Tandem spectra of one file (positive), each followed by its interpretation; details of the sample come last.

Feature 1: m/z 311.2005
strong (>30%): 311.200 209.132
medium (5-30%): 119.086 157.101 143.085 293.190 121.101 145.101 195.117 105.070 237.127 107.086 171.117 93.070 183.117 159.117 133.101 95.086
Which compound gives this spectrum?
The ion is C21H27O2+. (p = 1.00). tR 8.8 min.
Peak formulas, by exact mass: 311.200 = precursor | 293.190 = C21H25O+ (loss of H2O) | 237.127 = C17H17O+ (loss of C4H10O) | 209.132 = C16H17+ | 195.117 = C15H15+ | 183.117 = C14H15+ | 171.117 = C13H15+ | 159.117 = C12H15+ | 157.101 = C12H13+ | 143.085 = C11H11+ | 119.086 = C9H11+ | 107.086 = C8H11+ | 105.070 = C8H9+ | 95.086 = C7H11+ | 93.070 = C7H9+

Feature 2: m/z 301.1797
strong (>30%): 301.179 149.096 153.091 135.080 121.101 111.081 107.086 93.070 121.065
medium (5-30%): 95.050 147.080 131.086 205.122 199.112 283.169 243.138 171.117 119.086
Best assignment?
The ion is C19H25O3+. (p = 1.00). tR 8.8 min.
Peak formulas, by exact mass: 301.179 = precursor | 283.169 = C19H23O2+ (loss of H2O) | 243.138 = C16H19O2+ (loss of C3H6O) | 205.122 = C13H17O2+ (loss of C6H8O) | 199.112 = C14H15O+ | 171.117 = C13H15+ | 153.091 = C9H13O2+ | 147.080 = C10H11O+ | 131.086 = C10H11+ | 121.065 = C8H9O+ | 119.086 = C9H11+ | 111.081 = C7H11O+ | 107.086 = C8H11+ | 95.050 = C6H7O+ | 93.070 = C7H9+

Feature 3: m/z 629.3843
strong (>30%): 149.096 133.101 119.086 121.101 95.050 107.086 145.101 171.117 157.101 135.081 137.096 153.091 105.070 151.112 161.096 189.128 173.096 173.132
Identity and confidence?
C40H53O6+; most likely C40H52O6 as [M+H]+. No structure assigned. Class: Prenol lipids. (p = 0.93). tR 8.8 min.
Peak formulas, by exact mass: 189.128 = C13H17O+ | 173.132 = C13H17+ | 173.096 = C12H13O+ | 171.117 = C13H15+ | 161.096 = C11H13O+ | 157.101 = C12H13+ | 153.091 = C9H13O2+ | 151.112 = C10H15O+ | 137.096 = C9H13O+ | 119.086 = C9H11+ | 107.086 = C8H11+ | 105.070 = C8H9+ | 95.050 = C6H7O+

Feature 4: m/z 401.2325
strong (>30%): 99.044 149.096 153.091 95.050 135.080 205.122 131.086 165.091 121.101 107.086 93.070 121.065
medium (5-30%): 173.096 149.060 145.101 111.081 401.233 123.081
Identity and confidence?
The ion is C24H33O5+. (p = 1.00). tR 8.9 min.
Peak formulas, by exact mass: 401.233 = precursor | 205.122 = C13H17O2+ | 173.096 = C12H13O+ | 165.091 = C10H13O2+ | 153.091 = C9H13O2+ | 149.060 = C9H9O2+ | 131.086 = C10H11+ | 121.065 = C8H9O+ | 111.081 = C7H11O+ | 107.086 = C8H11+ | 99.044 = C5H7O2+ | 95.050 = C6H7O+ | 93.070 = C7H9+

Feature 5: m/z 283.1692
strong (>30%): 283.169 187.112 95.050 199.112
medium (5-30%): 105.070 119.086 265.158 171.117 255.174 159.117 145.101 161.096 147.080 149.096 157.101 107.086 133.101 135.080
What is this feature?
The ion is C19H23O2+. (p = 1.00). tR 8.9 min.
Peak formulas, by exact mass: 283.169 = precursor | 265.158 = C19H21O+ (loss of H2O) | 255.174 = C18H23O+ (loss of CO) | 199.112 = C14H15O+ (loss of C5H8O) | 187.112 = C13H15O+ (loss of C6H8O) | 171.117 = C13H15+ | 161.096 = C11H13O+ | 159.117 = C12H15+ | 157.101 = C12H13+ | 147.080 = C10H11O+ | 119.086 = C9H11+ | 107.086 = C8H11+ | 105.070 = C8H9+ | 95.050 = C6H7O+

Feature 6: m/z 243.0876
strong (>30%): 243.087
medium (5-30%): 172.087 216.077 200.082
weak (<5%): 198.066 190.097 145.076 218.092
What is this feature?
[M+H]+ of lumichrome (C12H10N4O2); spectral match. Cc1cc2nc3[nH]c(=O)[nH]c(=O)c3nc2cc1C No standard was run, so an isomer is possible. tR 8.9 min.
Peak formulas, by exact mass: 243.087 = precursor | 216.077 = C11H10N3O2+ (loss of HCN) | 200.082 = C11H10N3O+ (loss of HNCO) | 198.066 = C11H8N3O+ (loss of CH3NO) | 172.087 = C10H10N3+ (loss of C2HNO2)

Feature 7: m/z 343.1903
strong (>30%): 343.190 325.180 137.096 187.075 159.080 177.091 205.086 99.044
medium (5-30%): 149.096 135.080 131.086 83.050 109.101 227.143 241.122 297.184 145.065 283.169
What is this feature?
The ion is C21H27O4+. (p = 1.00). tR 8.9 min.
Peak formulas, by exact mass: 343.190 = precursor | 325.180 = C21H25O3+ (loss of H2O) | 297.184 = C20H25O2+ (loss of CH2O2) | 283.169 = C19H23O2+ (loss of C2H4O2) | 241.122 = C16H17O2+ | 227.143 = C16H19O+ | 205.086 = C12H13O3+ | 187.075 = C12H11O2+ | 177.091 = C11H13O2+ | 159.080 = C11H11O+ | 145.065 = C10H9O+ | 137.096 = C9H13O+ | 131.086 = C10H11+ | 109.101 = C8H13+ | 99.044 = C5H7O2+ | 83.050 = C5H7O+

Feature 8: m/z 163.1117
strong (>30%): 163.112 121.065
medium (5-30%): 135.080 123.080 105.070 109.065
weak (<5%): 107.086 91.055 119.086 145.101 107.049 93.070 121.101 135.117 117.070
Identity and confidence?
Level 3: related to the [M+H]+ ion of 2-Methyl-5-(prop-1-en-2-yl)cyclohex-3-enone, C=C(C)C1C=CC(C)C(=O)C1, with +C (+12.0000 Da). That gives C11H14O ([M+H]+). The formula is firmer than the structure. tR 8.9 min.
Peak formulas, by exact mass: 163.112 = precursor | 135.117 = C10H15+ (loss of CO) | 121.065 = C8H9O+ (loss of C3H6) | 119.086 = C9H11+ (loss of C2H4O) | 117.070 = C9H9+ (loss of C2H6O) | 109.065 = C7H9O+ (loss of C4H6) | 107.086 = C8H11+ (loss of C3H4O) | 107.049 = C7H7O+ (loss of C4H8) | 105.070 = C8H9+ (loss of C3H6O) | 93.070 = C7H9+ (loss of C4H6O) | 91.055 = C7H7+ (loss of C4H8O)

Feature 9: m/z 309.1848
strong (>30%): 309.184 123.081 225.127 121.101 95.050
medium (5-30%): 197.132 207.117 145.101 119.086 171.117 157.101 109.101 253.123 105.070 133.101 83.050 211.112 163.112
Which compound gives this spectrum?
The ion is C21H25O2+. (p = 1.00). tR 8.9 min.
Peak formulas, by exact mass: 309.184 = precursor | 253.123 = C17H17O2+ (loss of C4H8) | 225.127 = C16H17O+ (loss of C5H8O) | 211.112 = C15H15O+ (loss of C6H10O) | 207.117 = C16H15+ | 197.132 = C15H17+ | 171.117 = C13H15+ | 163.112 = C11H15O+ | 157.101 = C12H13+ | 119.086 = C9H11+ | 109.101 = C8H13+ | 105.070 = C8H9+ | 95.050 = C6H7O+ | 83.050 = C5H7O+

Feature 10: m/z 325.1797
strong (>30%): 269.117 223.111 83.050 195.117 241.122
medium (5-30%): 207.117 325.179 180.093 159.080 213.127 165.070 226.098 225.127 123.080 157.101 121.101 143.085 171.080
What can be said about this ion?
The ion is C21H25O3+. (p = 0.99). tR 8.9 min.
Peak formulas, by exact mass: 325.179 = precursor | 269.117 = C17H17O3+ (loss of C4H8) | 241.122 = C16H17O2+ (loss of C5H8O) | 226.098 = C15H14O2+• | 225.127 = C16H17O+ | 223.111 = C16H15O+ | 213.127 = C15H17O+ | 207.117 = C16H15+ | 195.117 = C15H15+ | 180.093 = C14H12+• | 171.080 = C12H11O+ | 165.070 = C13H9+ | 159.080 = C11H11O+ | 157.101 = C12H13+ | 143.085 = C11H11+ | 83.050 = C5H7O+

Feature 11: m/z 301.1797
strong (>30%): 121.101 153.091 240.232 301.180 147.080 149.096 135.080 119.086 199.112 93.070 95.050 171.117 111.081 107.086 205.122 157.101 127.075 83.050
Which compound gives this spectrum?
The ion is C19H25O3+. (p = 1.00). tR 8.9 min.
Peak formulas, by exact mass: 301.180 = precursor | 205.122 = C13H17O2+ (loss of C6H8O) | 199.112 = C14H15O+ | 171.117 = C13H15+ | 157.101 = C12H13+ | 153.091 = C9H13O2+ | 147.080 = C10H11O+ | 127.075 = C7H11O2+ | 119.086 = C9H11+ | 111.081 = C7H11O+ | 107.086 = C8H11+ | 95.050 = C6H7O+ | 93.070 = C7H9+ | 83.050 = C5H7O+

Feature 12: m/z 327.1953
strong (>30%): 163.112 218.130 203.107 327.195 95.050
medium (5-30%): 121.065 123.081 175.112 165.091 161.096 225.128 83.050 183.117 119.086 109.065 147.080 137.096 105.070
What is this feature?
The ion is C21H27O3+. (p = 1.00). tR 8.9 min.
Peak formulas, by exact mass: 327.195 = precursor | 225.128 = C16H17O+ | 218.130 = C14H18O2+• | 203.107 = C13H15O2+ | 183.117 = C14H15+ | 175.112 = C12H15O+ | 165.091 = C10H13O2+ | 163.112 = C11H15O+ | 161.096 = C11H13O+ | 147.080 = C10H11O+ | 137.096 = C9H13O+ | 121.065 = C8H9O+ | 119.086 = C9H11+ | 109.065 = C7H9O+ | 105.070 = C8H9+ | 95.050 = C6H7O+ | 83.050 = C5H7O+

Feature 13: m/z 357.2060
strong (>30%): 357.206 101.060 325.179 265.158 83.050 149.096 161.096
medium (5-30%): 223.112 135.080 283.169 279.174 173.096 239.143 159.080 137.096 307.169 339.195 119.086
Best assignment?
The ion is C22H29O4+. (p = 1.00). tR 8.9 min.
Peak formulas, by exact mass: 357.206 = precursor | 339.195 = C22H27O3+ (loss of H2O) | 307.169 = C21H23O2+ (loss of CH6O2) | 283.169 = C19H23O2+ (loss of C3H6O2) | 279.174 = C20H23O+ (loss of C2H6O3) | 265.158 = C19H21O+ (loss of C3H8O3) | 239.143 = C17H19O+ | 223.112 = C16H15O+ | 173.096 = C12H13O+ | 161.096 = C11H13O+ | 159.080 = C11H11O+ | 137.096 = C9H13O+ | 119.086 = C9H11+ | 101.060 = C5H9O2+ | 83.050 = C5H7O+

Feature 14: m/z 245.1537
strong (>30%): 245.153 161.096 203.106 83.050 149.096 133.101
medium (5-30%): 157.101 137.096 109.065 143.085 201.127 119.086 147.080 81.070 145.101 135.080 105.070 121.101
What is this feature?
The ion is C16H21O2+. (p = 1.00). tR 8.9 min.
Peak formulas, by exact mass: 245.153 = precursor | 203.106 = C13H15O2+ (loss of C3H6) | 201.127 = C14H17O+ (loss of C2H4O) | 161.096 = C11H13O+ (loss of C5H8O) | 157.101 = C12H13+ (loss of C4H8O2) | 147.080 = C10H11O+ (loss of C6H10O) | 143.085 = C11H11+ | 137.096 = C9H13O+ | 119.086 = C9H11+ | 109.065 = C7H9O+ | 105.070 = C8H9+ | 83.050 = C5H7O+ | 81.070 = C6H9+

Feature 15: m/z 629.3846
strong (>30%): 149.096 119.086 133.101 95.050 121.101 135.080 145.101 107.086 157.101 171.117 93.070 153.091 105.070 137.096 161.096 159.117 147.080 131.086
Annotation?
C40H53O6+; most likely C40H52O6 as [M+H]+. No structure assigned. Class: Prenol lipids. (p = 0.93). tR 8.9 min.
Peak formulas, by exact mass: 171.117 = C13H15+ | 161.096 = C11H13O+ | 159.117 = C12H15+ | 157.101 = C12H13+ | 153.091 = C9H13O2+ | 147.080 = C10H11O+ | 137.096 = C9H13O+ | 131.086 = C10H11+ | 119.086 = C9H11+ | 107.086 = C8H11+ | 105.070 = C8H9+ | 95.050 = C6H7O+ | 93.070 = C7H9+

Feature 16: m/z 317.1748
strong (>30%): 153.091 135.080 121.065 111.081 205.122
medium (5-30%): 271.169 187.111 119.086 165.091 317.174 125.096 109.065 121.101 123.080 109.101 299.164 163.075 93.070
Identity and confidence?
The ion is C19H25O4+. (p = 1.00). tR 9.0 min.
Peak formulas, by exact mass: 317.174 = precursor | 299.164 = C19H23O3+ (loss of H2O) | 271.169 = C18H23O2+ (loss of CH2O2) | 205.122 = C13H17O2+ | 187.111 = C13H15O+ | 165.091 = C10H13O2+ | 163.075 = C10H11O2+ | 153.091 = C9H13O2+ | 125.096 = C8H13O+ | 121.065 = C8H9O+ | 119.086 = C9H11+ | 111.081 = C7H11O+ | 109.101 = C8H13+ | 109.065 = C7H9O+ | 93.070 = C7H9+

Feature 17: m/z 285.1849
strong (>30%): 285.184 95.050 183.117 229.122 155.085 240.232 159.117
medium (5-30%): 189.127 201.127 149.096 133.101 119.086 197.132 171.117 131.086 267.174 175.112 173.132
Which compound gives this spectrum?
The ion is C19H25O2+. (p = 1.00). tR 9.0 min.
Peak formulas, by exact mass: 285.184 = precursor | 267.174 = C19H23O+ (loss of H2O) | 229.122 = C15H17O2+ (loss of C4H8) | 201.127 = C14H17O+ (loss of C5H8O) | 197.132 = C15H17+ (loss of C4H8O2) | 189.127 = C13H17O+ (loss of C6H8O) | 183.117 = C14H15+ | 175.112 = C12H15O+ | 173.132 = C13H17+ | 171.117 = C13H15+ | 159.117 = C12H15+ | 155.085 = C12H11+ | 131.086 = C10H11+ | 119.086 = C9H11+ | 95.050 = C6H7O+

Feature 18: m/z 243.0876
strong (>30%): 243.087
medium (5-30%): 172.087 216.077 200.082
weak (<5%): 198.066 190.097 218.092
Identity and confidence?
[M+H]+ of lumichrome (C12H10N4O2); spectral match. Cc1cc2nc3[nH]c(=O)[nH]c(=O)c3nc2cc1C. tR 9.0 min.
Peak formulas, by exact mass: 243.087 = precursor | 216.077 = C11H10N3O2+ (loss of HCN) | 200.082 = C11H10N3O+ (loss of HNCO) | 198.066 = C11H8N3O+ (loss of CH3NO) | 172.087 = C10H10N3+ (loss of C2HNO2)

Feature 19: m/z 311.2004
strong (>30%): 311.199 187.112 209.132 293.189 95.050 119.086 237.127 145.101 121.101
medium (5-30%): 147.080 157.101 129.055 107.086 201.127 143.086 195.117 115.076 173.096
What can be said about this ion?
The ion is C21H27O2+. (p = 1.00). tR 9.0 min.
Peak formulas, by exact mass: 311.199 = precursor | 237.127 = C17H17O+ (loss of C4H10O) | 209.132 = C16H17+ | 201.127 = C14H17O+ | 195.117 = C15H15+ | 187.112 = C13H15O+ | 173.096 = C12H13O+ | 157.101 = C12H13+ | 147.080 = C10H11O+ | 143.086 = C11H11+ | 119.086 = C9H11+ | 115.076 = C6H11O2+ | 107.086 = C8H11+ | 95.050 = C6H7O+

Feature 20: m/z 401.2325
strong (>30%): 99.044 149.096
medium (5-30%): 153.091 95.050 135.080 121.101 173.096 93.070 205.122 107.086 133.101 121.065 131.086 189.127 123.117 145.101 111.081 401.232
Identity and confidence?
The ion is C24H33O5+. (p = 1.00). tR 9.0 min.
Peak formulas, by exact mass: 401.232 = precursor | 205.122 = C13H17O2+ | 189.127 = C13H17O+ | 173.096 = C12H13O+ | 153.091 = C9H13O2+ | 131.086 = C10H11+ | 123.117 = C9H15+ | 121.065 = C8H9O+ | 111.081 = C7H11O+ | 107.086 = C8H11+ | 99.044 = C5H7O2+ | 95.050 = C6H7O+ | 93.070 = C7H9+

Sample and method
Organism listed for the study: Bacillariophyta
Mass spectrometer: Q Exactive
Preparation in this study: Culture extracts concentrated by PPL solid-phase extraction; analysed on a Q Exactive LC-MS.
This injection: extract: PPL solid-phase extraction
Data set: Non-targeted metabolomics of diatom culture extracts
